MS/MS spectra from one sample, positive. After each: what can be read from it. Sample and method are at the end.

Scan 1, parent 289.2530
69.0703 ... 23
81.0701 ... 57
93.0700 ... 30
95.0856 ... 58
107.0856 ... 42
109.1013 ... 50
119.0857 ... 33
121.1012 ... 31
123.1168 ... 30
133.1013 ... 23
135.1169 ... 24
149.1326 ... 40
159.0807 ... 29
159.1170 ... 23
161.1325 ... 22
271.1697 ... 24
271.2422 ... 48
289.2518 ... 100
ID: Composition C20H33O+; not identified further. Elutes at 313 s.
Peak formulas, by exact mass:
69.0703: C5H9+
81.0701: C6H9+
93.0700: C7H9+ (C13H24O lost)
95.0856: C7H11+ (C13H22O lost)
107.0856: C8H11+ (C12H22O lost)
109.1013: C8H13+ (C12H20O lost)
119.0857: C9H11+ (C11H22O lost)
123.1168: C9H15+ (C11H18O lost)
149.1326: C11H17+ (C9H16O lost)
159.1170: C12H15+ (C8H18O lost)
161.1325: C12H17+ (C8H16O lost)
271.2422: C20H31+ (H2O lost)
289.2518: precursor

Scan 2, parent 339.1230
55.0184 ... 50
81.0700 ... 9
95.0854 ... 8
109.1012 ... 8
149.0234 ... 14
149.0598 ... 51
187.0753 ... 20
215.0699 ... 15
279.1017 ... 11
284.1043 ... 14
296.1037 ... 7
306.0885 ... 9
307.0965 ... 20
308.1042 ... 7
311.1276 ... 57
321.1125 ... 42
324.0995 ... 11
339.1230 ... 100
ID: Composition C20H19O5+; not identified further. Elutes at 331 s.
Peak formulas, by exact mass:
55.0184: C3H3O+
81.0700: C6H9+
95.0854: C7H11+
109.1012: C8H13+
149.0234: C8H5O3+ (C12H14O2 lost)
149.0598: C9H9O2+ (C11H10O3 lost)
187.0753: C12H11O2+ (C8H8O3 lost)
215.0699: C13H11O3+ (C7H8O2 lost)
279.1017: C18H15O3+ (C2H4O2 lost)
284.1043: C17H16O4+•
296.1037: C18H16O4+•
306.0885: C19H14O4+•
307.0965: C19H15O4+ (CH4O lost)
308.1042: C19H16O4+•
311.1276: C19H19O4+ (CO lost)
321.1125: C20H17O4+ (H2O lost)
324.0995: C19H16O5+•
339.1230: precursor

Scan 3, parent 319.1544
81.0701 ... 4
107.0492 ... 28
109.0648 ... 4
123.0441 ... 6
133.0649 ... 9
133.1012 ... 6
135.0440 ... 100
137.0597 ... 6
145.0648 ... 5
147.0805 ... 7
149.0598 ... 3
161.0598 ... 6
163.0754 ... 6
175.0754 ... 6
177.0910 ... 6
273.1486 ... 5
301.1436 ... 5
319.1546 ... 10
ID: C18H23O5+; most likely C18H22O5 as [M+H]+. No structure assigned. Elutes at 328 s.
Peak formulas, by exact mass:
81.0701: C6H9+
107.0492: C7H7O+
109.0648: C7H9O+
123.0441: C7H7O2+ (C11H16O3 lost)
133.0649: C9H9O+ (C9H14O4 lost)
135.0440: C8H7O2+ (C10H16O3 lost)
137.0597: C8H9O2+ (C10H14O3 lost)
145.0648: C10H9O+ (C8H14O4 lost)
147.0805: C10H11O+ (C8H12O4 lost)
161.0598: C10H9O2+ (C8H14O3 lost)
163.0754: C10H11O2+ (C8H12O3 lost)
175.0754: C11H11O2+ (C7H12O3 lost)
177.0910: C11H13O2+ (C7H10O3 lost)
273.1486: C17H21O3+ (CH2O2 lost)
301.1436: C18H21O4+ (H2O lost)
319.1546: precursor

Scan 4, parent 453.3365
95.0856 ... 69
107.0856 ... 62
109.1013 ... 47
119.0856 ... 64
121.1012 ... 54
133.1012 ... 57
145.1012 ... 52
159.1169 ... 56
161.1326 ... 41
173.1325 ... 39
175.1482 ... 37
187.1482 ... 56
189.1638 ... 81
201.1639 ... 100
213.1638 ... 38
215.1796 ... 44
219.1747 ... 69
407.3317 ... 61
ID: Composition C30H45O3+; not identified further. Class: Prenol lipids. Elutes at 322 s.
Peak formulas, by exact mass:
95.0856: C7H11+
107.0856: C8H11+
109.1013: C8H13+
119.0856: C9H11+
159.1169: C12H15+
161.1326: C12H17+
173.1325: C13H17+
175.1482: C13H19+
187.1482: C14H19+
189.1638: C14H21+
201.1639: C15H21+
213.1638: C16H21+
215.1796: C16H23+
219.1747: C15H23O+
407.3317: C29H43O+ (CH2O2 lost)

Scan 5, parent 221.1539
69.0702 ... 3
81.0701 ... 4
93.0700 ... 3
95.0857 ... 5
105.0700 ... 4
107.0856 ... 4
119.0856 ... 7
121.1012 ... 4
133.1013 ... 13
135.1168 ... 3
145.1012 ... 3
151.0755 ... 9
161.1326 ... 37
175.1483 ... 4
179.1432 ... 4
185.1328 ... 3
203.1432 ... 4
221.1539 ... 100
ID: Composition C14H21O2+; not identified further. Elutes at 328 s.
Peak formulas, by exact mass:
69.0702: C5H9+ (C9H12O2 lost)
81.0701: C6H9+ (C8H12O2 lost)
93.0700: C7H9+ (C7H12O2 lost)
95.0857: C7H11+ (C7H10O2 lost)
105.0700: C8H9+ (C6H12O2 lost)
107.0856: C8H11+ (C6H10O2 lost)
119.0856: C9H11+ (C5H10O2 lost)
151.0755: C9H11O2+ (C5H10 lost)
161.1326: C12H17+ (C2H4O2 lost)
175.1483: C13H19+ (CH2O2 lost)
179.1432: C12H19O+ (C2H2O lost)
185.1328: C14H17+ (2 H2O lost)
203.1432: C14H19O+ (H2O lost)
221.1539: precursor

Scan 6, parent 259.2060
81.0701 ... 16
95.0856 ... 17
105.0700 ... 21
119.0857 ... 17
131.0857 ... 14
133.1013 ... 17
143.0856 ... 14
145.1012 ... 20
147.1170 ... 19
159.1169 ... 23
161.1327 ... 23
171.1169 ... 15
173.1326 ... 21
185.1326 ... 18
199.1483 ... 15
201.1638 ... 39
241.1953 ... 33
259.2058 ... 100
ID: Composition C18H27O+; not identified further. Elutes at 326 s.
Peak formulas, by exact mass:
81.0701: C6H9+ (C12H18O lost)
95.0856: C7H11+ (C11H16O lost)
105.0700: C8H9+ (C10H18O lost)
119.0857: C9H11+ (C9H16O lost)
131.0857: C10H11+ (C8H16O lost)
143.0856: C11H11+ (C7H16O lost)
159.1169: C12H15+ (C6H12O lost)
161.1327: C12H17+ (C6H10O lost)
171.1169: C13H15+ (C5H12O lost)
173.1326: C13H17+ (C5H10O lost)
185.1326: C14H17+ (C4H10O lost)
199.1483: C15H19+ (C3H8O lost)
201.1638: C15H21+ (C3H6O lost)
241.1953: C18H25+ (H2O lost)
259.2058: precursor

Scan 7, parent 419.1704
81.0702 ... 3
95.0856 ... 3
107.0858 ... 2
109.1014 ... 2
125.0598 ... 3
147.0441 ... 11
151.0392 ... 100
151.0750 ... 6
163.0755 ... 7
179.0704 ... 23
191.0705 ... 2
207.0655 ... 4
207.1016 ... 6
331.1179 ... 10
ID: C22H27O8+; most likely C22H26O8 as [M+H]+. No structure assigned. Elutes at 312 s.
Peak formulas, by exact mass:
147.0441: C9H7O2+
151.0392: C8H7O3+
151.0750: C9H11O2+
163.0755: C10H11O2+
179.0704: C10H11O3+
207.0655: C11H11O4+
207.1016: C12H15O3+
331.1179: C18H19O6+ (C4H8O2 lost)

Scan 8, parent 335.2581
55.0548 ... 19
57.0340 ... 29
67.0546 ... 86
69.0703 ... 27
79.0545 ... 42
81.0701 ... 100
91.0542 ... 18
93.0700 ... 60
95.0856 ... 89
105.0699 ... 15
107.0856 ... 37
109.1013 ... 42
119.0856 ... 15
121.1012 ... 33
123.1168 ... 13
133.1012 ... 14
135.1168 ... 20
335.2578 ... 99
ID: Composition C21H35O3+; not identified further. Elutes at 323 s.
Peak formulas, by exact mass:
55.0548: C4H7+
57.0340: C3H5O+
67.0546: C5H7+
69.0703: C5H9+
79.0545: C6H7+
81.0701: C6H9+
91.0542: C7H7+
93.0700: C7H9+
95.0856: C7H11+
105.0699: C8H9+
107.0856: C8H11+
109.1013: C8H13+
119.0856: C9H11+
123.1168: C9H15+
335.2578: precursor

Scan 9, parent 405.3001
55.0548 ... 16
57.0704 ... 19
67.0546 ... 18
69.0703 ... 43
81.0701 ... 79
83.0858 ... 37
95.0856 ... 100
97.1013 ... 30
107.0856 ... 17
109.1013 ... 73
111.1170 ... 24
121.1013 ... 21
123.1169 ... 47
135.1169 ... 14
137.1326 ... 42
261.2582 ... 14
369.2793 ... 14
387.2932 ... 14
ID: Composition C25H41O4+; not identified further. Elutes at 310 s.
Peak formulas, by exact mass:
55.0548: C4H7+
57.0704: C4H9+
67.0546: C5H7+
69.0703: C5H9+
81.0701: C6H9+
83.0858: C6H11+
95.0856: C7H11+
97.1013: C7H13+
107.0856: C8H11+
109.1013: C8H13+
111.1170: C8H15+
123.1169: C9H15+
137.1326: C10H17+
261.2582: C19H33+ (C6H8O4 lost)
369.2793: C25H37O2+ (2 H2O lost)

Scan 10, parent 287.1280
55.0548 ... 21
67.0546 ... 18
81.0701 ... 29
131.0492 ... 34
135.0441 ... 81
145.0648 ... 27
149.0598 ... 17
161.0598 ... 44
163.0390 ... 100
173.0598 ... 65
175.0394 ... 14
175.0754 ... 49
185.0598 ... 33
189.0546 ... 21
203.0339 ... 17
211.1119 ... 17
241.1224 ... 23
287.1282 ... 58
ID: Composition C17H19O4+; not identified further. Possibly formed in the source. Elutes at 322 s.
Peak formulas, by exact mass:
55.0548: C4H7+
67.0546: C5H7+
81.0701: C6H9+
131.0492: C9H7O+ (C8H12O3 lost)
135.0441: C8H7O2+ (C9H12O2 lost)
145.0648: C10H9O+ (C7H10O3 lost)
149.0598: C9H9O2+ (C8H10O2 lost)
161.0598: C10H9O2+ (C7H10O2 lost)
163.0390: C9H7O3+ (C8H12O lost)
173.0598: C11H9O2+ (C6H10O2 lost)
175.0394: C10H7O3+ (C7H12O lost)
175.0754: C11H11O2+ (C6H8O2 lost)
185.0598: C12H9O2+ (C5H10O2 lost)
189.0546: C11H9O3+ (C6H10O lost)
203.0339: C11H7O4+ (C6H12 lost)
211.1119: C15H15O+ (C2H4O3 lost)
241.1224: C16H17O2+ (CH2O2 lost)
287.1282: precursor

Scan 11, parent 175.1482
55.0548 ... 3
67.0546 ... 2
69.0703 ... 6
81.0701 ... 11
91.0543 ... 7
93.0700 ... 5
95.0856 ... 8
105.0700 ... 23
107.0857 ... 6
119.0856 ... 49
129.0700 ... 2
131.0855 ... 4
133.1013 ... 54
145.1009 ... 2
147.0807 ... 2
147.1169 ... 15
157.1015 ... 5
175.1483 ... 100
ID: Composition C13H19+; not identified further. Elutes at 315 s.
Peak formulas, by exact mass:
55.0548: C4H7+ (C9H12 lost)
69.0703: C5H9+ (C8H10 lost)
81.0701: C6H9+ (C7H10 lost)
91.0543: C7H7+ (C6H12 lost)
93.0700: C7H9+ (C6H10 lost)
95.0856: C7H11+ (C6H8 lost)
105.0700: C8H9+ (C5H10 lost)
107.0857: C8H11+ (C5H8 lost)
119.0856: C9H11+ (C4H8 lost)
131.0855: C10H11+ (C3H8 lost)
175.1483: precursor

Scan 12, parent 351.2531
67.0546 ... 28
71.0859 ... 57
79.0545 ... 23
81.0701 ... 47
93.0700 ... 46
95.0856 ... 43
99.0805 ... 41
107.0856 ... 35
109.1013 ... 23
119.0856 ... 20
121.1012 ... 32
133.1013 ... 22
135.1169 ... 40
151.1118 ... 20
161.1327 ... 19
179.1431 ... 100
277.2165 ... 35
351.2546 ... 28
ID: Composition C21H35O4+; not identified further. Elutes at 316 s.
Peak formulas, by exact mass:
67.0546: C5H7+
71.0859: C5H11+
79.0545: C6H7+
81.0701: C6H9+
93.0700: C7H9+
95.0856: C7H11+
99.0805: C6H11O+
107.0856: C8H11+
109.1013: C8H13+
119.0856: C9H11+
151.1118: C10H15O+
161.1327: C12H17+ (C9H18O4 lost)
179.1431: C12H19O+ (C9H16O3 lost)
277.2165: C18H29O2+ (C3H6O2 lost)
351.2546: precursor

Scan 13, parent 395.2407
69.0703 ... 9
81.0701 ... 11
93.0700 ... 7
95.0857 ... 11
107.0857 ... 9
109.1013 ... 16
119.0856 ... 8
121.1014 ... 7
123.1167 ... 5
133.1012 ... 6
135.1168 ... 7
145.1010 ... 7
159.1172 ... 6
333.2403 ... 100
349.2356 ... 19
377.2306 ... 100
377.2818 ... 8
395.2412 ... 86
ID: C20H36NaO6+; most likely C20H36O6 as [M+Na]+. No structure assigned. Elutes at 310 s.
Peak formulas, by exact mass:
69.0703: C5H9+
81.0701: C6H9+
93.0700: C7H9+
95.0857: C7H11+
107.0857: C8H11+
109.1013: C8H13+
119.0856: C9H11+
123.1167: C9H15+
159.1172: C12H15+
333.2403: C19H34NaO3+ (CH2O3 lost)
349.2356: C19H34NaO4+ (CH2O2 lost)
377.2306: C20H34NaO5+ (H2O lost)
395.2412: precursor

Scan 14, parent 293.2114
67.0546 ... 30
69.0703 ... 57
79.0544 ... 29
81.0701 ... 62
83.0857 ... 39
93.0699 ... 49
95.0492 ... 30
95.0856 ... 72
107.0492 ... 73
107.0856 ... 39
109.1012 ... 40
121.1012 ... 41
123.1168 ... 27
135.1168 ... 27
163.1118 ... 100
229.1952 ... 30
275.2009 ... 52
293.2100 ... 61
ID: Composition C18H29O3+; not identified further. Class: Fatty Acyls. Elutes at 318 s.
Peak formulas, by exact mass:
67.0546: C5H7+
69.0703: C5H9+
79.0544: C6H7+
81.0701: C6H9+
83.0857: C6H11+
93.0699: C7H9+
95.0492: C6H7O+ (C12H22O2 lost)
95.0856: C7H11+ (C11H18O3 lost)
107.0492: C7H7O+ (C11H22O2 lost)
107.0856: C8H11+ (C10H18O3 lost)
109.1012: C8H13+ (C10H16O3 lost)
123.1168: C9H15+ (C9H14O3 lost)
163.1118: C11H15O+ (C7H14O2 lost)
229.1952: C17H25+ (CH2O2 + H2O lost)
275.2009: C18H27O2+ (H2O lost)
293.2100: precursor

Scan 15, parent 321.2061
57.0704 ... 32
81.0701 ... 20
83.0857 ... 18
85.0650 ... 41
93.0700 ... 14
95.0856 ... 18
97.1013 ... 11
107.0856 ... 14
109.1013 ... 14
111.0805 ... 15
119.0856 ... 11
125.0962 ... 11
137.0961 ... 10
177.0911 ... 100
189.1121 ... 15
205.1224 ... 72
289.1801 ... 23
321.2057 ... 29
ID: C19H29O4+; most likely C19H28O4 as [M+H]+. No structure assigned. Elutes at 319 s.
Peak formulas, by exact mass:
57.0704: C4H9+
81.0701: C6H9+
83.0857: C6H11+
85.0650: C5H9O+
93.0700: C7H9+
95.0856: C7H11+
97.1013: C7H13+
107.0856: C8H11+
109.1013: C8H13+
111.0805: C7H11O+
119.0856: C9H11+
125.0962: C8H13O+ (C11H16O3 lost)
137.0961: C9H13O+ (C10H16O3 lost)
177.0911: C11H13O2+ (C8H16O2 lost)
189.1121: C9H17O4+ (C10H12 lost)
205.1224: C13H17O2+ (C6H12O2 lost)
289.1801: C18H25O3+ (CH4O lost)
321.2057: precursor

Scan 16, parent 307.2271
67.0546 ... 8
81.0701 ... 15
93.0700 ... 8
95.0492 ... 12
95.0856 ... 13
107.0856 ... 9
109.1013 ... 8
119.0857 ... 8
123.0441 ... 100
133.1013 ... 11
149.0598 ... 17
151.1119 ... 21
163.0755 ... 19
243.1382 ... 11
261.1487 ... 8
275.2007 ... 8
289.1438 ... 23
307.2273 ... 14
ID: Composition C19H31O3+; not identified further. Elutes at 329 s.
Peak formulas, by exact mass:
67.0546: C5H7+
81.0701: C6H9+
93.0700: C7H9+
95.0492: C6H7O+
95.0856: C7H11+
107.0856: C8H11+
109.1013: C8H13+ (C11H18O3 lost)
119.0857: C9H11+ (C10H20O3 lost)
123.0441: C7H7O2+ (C12H24O lost)
149.0598: C9H9O2+ (C10H22O lost)
151.1119: C10H15O+ (C9H16O2 lost)
163.0755: C10H11O2+ (C9H20O lost)
275.2007: C18H27O2+ (CH4O lost)
307.2273: precursor

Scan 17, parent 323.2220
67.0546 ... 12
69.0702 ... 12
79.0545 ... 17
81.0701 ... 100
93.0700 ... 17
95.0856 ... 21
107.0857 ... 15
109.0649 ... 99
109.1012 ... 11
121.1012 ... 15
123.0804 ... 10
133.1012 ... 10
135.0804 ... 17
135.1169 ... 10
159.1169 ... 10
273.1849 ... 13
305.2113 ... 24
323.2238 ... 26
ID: Composition C19H31O4+; not identified further. Elutes at 318 s.
Peak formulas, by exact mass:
67.0546: C5H7+
69.0702: C5H9+
79.0545: C6H7+
81.0701: C6H9+
93.0700: C7H9+
95.0856: C7H11+
107.0857: C8H11+
109.0649: C7H9O+
109.1012: C8H13+
123.0804: C8H11O+
135.0804: C9H11O+ (C10H20O3 lost)
159.1169: C12H15+ (C7H16O4 lost)
273.1849: C18H25O2+ (CH6O2 lost)
305.2113: C19H29O3+ (H2O lost)
323.2238: precursor
Candidates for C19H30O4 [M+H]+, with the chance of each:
0.06 CCC1=C(C=CC(O)CCCCCCCC(=O)OC)CCC1=O
0.04 CCC1C=CC(=O)C1C=CC(O)CCCCCCCC(=O)OC
0.90 not listed

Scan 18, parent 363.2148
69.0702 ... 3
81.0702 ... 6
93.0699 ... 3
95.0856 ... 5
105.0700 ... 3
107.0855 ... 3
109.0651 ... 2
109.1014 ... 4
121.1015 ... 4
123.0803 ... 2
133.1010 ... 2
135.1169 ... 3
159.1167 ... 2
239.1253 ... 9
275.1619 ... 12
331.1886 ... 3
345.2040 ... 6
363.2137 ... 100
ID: C19H32NaO5+; most likely C19H32O5 as [M+Na]+. No structure assigned. Elutes at 320 s.
Peak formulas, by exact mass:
69.0702: C5H9+
81.0702: C6H9+
93.0699: C7H9+
95.0856: C7H11+
105.0700: C8H9+
107.0855: C8H11+
109.0651: C7H9O+
109.1014: C8H13+
123.0803: C8H11O+
159.1167: C12H15+
239.1253: C11H20NaO4+ (C8H12O lost)
275.1619: C15H24NaO3+ (C4H8O2 lost)
331.1886: C18H28NaO4+ (CH4O lost)
345.2040: C19H30NaO4+ (H2O lost)
363.2137: precursor

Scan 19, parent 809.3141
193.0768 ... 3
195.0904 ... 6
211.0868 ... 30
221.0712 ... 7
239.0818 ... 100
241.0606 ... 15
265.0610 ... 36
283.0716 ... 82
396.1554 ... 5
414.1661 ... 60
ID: Unassigned. Elutes at 329 s.

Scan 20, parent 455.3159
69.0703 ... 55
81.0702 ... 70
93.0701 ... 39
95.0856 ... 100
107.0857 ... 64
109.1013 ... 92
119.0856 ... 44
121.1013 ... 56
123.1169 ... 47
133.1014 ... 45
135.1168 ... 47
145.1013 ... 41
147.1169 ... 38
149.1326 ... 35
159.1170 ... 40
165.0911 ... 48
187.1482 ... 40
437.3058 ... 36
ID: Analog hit: enoxolone | CC1(C(=O)O)CCC2(C)CCC3(C)C(=CC(=O)C4C5(C)CCC(O)C(C)(C)C5CCC43C)C2C1 | [M+H-H2O]+ | delta +1.9793 | +O -CH2. That gives C29H43O4+. The formula is firmer than the structure. Elutes at 315 s.
Peak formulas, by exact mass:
69.0703: C5H9+
81.0702: C6H9+
93.0701: C7H9+
95.0856: C7H11+
107.0857: C8H11+
109.1013: C8H13+
119.0856: C9H11+
123.1169: C9H15+
149.1326: C11H17+
159.1170: C12H15+
165.0911: C10H13O2+
187.1482: C14H19+
437.3058: C29H41O3+ (H2O lost)

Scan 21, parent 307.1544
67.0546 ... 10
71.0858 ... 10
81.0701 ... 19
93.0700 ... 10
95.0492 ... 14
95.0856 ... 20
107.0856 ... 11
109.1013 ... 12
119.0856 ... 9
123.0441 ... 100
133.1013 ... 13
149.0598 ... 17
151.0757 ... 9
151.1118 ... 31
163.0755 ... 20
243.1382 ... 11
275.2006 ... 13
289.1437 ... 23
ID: Composition C17H23O5+; not identified further. Elutes at 330 s.
Peak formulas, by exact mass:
67.0546: C5H7+
71.0858: C5H11+
81.0701: C6H9+
93.0700: C7H9+
95.0492: C6H7O+
95.0856: C7H11+
107.0856: C8H11+
109.1013: C8H13+ (C9H10O5 lost)
119.0856: C9H11+ (C8H12O5 lost)
123.0441: C7H7O2+ (C10H16O3 lost)
149.0598: C9H9O2+ (C8H14O3 lost)
151.0757: C9H11O2+ (C8H12O3 lost)
151.1118: C10H15O+ (C7H8O4 lost)
163.0755: C10H11O2+ (C7H12O3 lost)
243.1382: C16H19O2+ (CH2O2 + H2O lost)
289.1437: C17H21O4+ (H2O lost)

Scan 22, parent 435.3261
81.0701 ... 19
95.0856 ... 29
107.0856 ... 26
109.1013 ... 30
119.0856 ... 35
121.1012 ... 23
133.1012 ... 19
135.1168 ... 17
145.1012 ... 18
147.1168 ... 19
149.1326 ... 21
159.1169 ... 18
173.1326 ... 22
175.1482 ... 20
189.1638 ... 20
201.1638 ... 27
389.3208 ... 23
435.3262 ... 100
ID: Composition C30H43O2+; not identified further. Class: Prenol lipids. Elutes at 325 s.
Peak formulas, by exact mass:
81.0701: C6H9+
95.0856: C7H11+
107.0856: C8H11+
109.1013: C8H13+
119.0856: C9H11+
149.1326: C11H17+
159.1169: C12H15+
173.1326: C13H17+
175.1482: C13H19+
189.1638: C14H21+
201.1638: C15H21+
389.3208: C29H41+ (CH2O2 lost)
435.3262: precursor

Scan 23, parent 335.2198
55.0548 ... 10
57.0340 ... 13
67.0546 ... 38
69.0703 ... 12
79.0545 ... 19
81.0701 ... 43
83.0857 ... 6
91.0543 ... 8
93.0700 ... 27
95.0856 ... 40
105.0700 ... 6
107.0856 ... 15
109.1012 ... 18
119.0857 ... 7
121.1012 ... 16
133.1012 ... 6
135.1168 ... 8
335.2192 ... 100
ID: C18H32NaO4+; most likely C18H32O4 as [M+Na]+. No structure assigned. Elutes at 322 s.
Peak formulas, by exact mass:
55.0548: C4H7+
57.0340: C3H5O+
67.0546: C5H7+
69.0703: C5H9+
79.0545: C6H7+
81.0701: C6H9+
83.0857: C6H11+
91.0543: C7H7+
93.0700: C7H9+
95.0856: C7H11+
105.0700: C8H9+
107.0856: C8H11+
109.1012: C8H13+
119.0857: C9H11+
335.2192: precursor

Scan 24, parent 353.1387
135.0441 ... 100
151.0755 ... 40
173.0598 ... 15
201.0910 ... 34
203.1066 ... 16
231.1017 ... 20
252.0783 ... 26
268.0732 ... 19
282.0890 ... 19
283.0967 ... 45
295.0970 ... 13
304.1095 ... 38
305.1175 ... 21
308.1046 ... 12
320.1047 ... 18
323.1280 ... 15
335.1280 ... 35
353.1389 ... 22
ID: Level 3: related to the [M+H-H2O]+ ion of eudesmin, COc1ccc(C2OCC3C(c4ccc(OC)c(OC)c4)OCC23)cc1OC, with -CH4 (-16.0313 Da). Ion formula C21H21O5+. The formula is firmer than the structure. Elutes at 326 s.
Peak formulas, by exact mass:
135.0441: C8H7O2+
151.0755: C9H11O2+
173.0598: C11H9O2+ (C10H12O3 lost)
201.0910: C13H13O2+ (C8H8O3 lost)
203.1066: C13H15O2+ (C8H6O3 lost)
231.1017: C14H15O3+ (C7H6O2 lost)
252.0783: C16H12O3+•
268.0732: C16H12O4+•
282.0890: C17H14O4+•
283.0967: C17H15O4+ (C4H6O lost)
295.0970: C18H15O4+ (C3H6O lost)
304.1095: C20H16O3+•
305.1175: C20H17O3+ (CH4O2 lost)
308.1046: C19H16O4+•
320.1047: C20H16O4+•
323.1280: C20H19O4+ (CH2O lost)
335.1280: C21H19O4+ (H2O lost)
353.1389: precursor

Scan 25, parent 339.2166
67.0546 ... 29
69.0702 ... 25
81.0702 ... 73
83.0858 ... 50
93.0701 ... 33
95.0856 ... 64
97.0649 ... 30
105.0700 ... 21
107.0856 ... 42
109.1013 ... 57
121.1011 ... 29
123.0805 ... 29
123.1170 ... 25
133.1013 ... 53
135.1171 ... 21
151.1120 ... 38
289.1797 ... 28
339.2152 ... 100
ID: Composition C19H31O5+; not identified further. Elutes at 313 s.
Peak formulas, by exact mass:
67.0546: C5H7+
69.0702: C5H9+
81.0702: C6H9+
83.0858: C6H11+
93.0701: C7H9+
95.0856: C7H11+
97.0649: C6H9O+
105.0700: C8H9+
107.0856: C8H11+
109.1013: C8H13+
123.0805: C8H11O+
123.1170: C9H15+
151.1120: C10H15O+ (C9H16O4 lost)
289.1797: C18H25O3+ (CH6O2 lost)
339.2152: precursor

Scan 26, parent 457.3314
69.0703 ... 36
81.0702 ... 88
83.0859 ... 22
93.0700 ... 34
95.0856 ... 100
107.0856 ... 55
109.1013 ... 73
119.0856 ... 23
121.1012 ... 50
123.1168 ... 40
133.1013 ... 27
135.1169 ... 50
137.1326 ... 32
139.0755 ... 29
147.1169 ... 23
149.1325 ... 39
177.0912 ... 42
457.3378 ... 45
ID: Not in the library, but it fragments like Ergosterol peroxide (CC(C)C(C)C=CC(C)C1CCC2C1(C)CCC1C23C=CC2(CC(O)CCC12C)OO3) offset by +27.9949 = +CO. Formula C29H44O4, [M+H]+. The link is tentative. Elutes at 311 s.
Peak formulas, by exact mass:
69.0703: C5H9+
81.0702: C6H9+
83.0859: C6H11+
93.0700: C7H9+
95.0856: C7H11+
107.0856: C8H11+
109.1013: C8H13+
119.0856: C9H11+
123.1168: C9H15+
137.1326: C10H17+
149.1325: C11H17+
177.0912: C11H13O2+

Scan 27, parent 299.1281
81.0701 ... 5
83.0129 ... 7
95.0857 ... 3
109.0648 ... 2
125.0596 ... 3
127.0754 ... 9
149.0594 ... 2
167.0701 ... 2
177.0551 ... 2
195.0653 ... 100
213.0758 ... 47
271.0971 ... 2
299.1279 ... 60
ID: C18H19O4+; most likely C18H18O4 as [M+H]+. No structure assigned. Elutes at 327 s.
Peak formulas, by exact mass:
81.0701: C6H9+
83.0129: C4H3O2+
127.0754: C7H11O2+ (C11H8O2 lost)
195.0653: C10H11O4+ (C8H8 lost)
299.1279: precursor
Candidates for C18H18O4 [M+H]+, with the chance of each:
0.12 CC1=C(O)C(C)(C)C2=C(C(=O)CC(c3ccccc3)O2)C1=O
0.10 CC1=C(O)C(C)(C)C(=O)C2=C1OC(c1ccccc1)CC2=O
0.07 CC1C(=O)C(C(=O)C=Cc2ccccc2)C(=O)C(C)(C)C1=O
0.71 not listed

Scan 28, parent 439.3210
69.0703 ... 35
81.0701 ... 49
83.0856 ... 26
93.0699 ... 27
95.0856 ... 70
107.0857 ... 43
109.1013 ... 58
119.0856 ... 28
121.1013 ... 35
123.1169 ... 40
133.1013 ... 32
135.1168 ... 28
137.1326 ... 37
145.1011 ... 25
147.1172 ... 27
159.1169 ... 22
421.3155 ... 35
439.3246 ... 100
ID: Level 3: related to the [M+H]+ ion of a known compound, CC(=CCCC(C)C1CCC2(C)C3=CCC4C(C)(C)C(=O)CCC4(C)C3CCC12C)C(=O)O, with -CH4 (-16.0313 Da). Ion C29H43O3+, neutral C29H42O3. Treat the relationship as a lead only. Elutes at 313 s.
Peak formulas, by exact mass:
69.0703: C5H9+
81.0701: C6H9+
83.0856: C6H11+
93.0699: C7H9+
95.0856: C7H11+
107.0857: C8H11+
109.1013: C8H13+
119.0856: C9H11+
123.1169: C9H15+
137.1326: C10H17+
159.1169: C12H15+
439.3246: precursor

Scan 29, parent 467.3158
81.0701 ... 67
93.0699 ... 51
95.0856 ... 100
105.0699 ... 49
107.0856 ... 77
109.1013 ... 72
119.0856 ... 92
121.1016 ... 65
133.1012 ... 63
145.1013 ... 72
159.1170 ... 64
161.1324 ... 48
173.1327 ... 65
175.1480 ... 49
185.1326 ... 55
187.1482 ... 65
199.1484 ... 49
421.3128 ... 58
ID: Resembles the [M+H-H2O]+ spectrum of enoxolone (CC1(C(=O)O)CCC2(C)CCC3(C)C(=CC(=O)C4C5(C)CCC(O)C(C)(C)C5CCC43C)C2C1, m/z 453.3363); the precursor differs by +O -H2. That gives C30H43O4+. Probably CH2 oxidized to a carbonyl; the site is not known. The scaffold is a hypothesis. Elutes at 315 s.
Peak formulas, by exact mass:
81.0701: C6H9+
93.0699: C7H9+
95.0856: C7H11+
105.0699: C8H9+
107.0856: C8H11+
109.1013: C8H13+
119.0856: C9H11+
159.1170: C12H15+
161.1324: C12H17+
173.1327: C13H17+
175.1480: C13H19+
185.1326: C14H17+
187.1482: C14H19+
199.1484: C15H19+

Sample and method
Source given for the study: environmental samples
MS platform: Q Exactive
Sample: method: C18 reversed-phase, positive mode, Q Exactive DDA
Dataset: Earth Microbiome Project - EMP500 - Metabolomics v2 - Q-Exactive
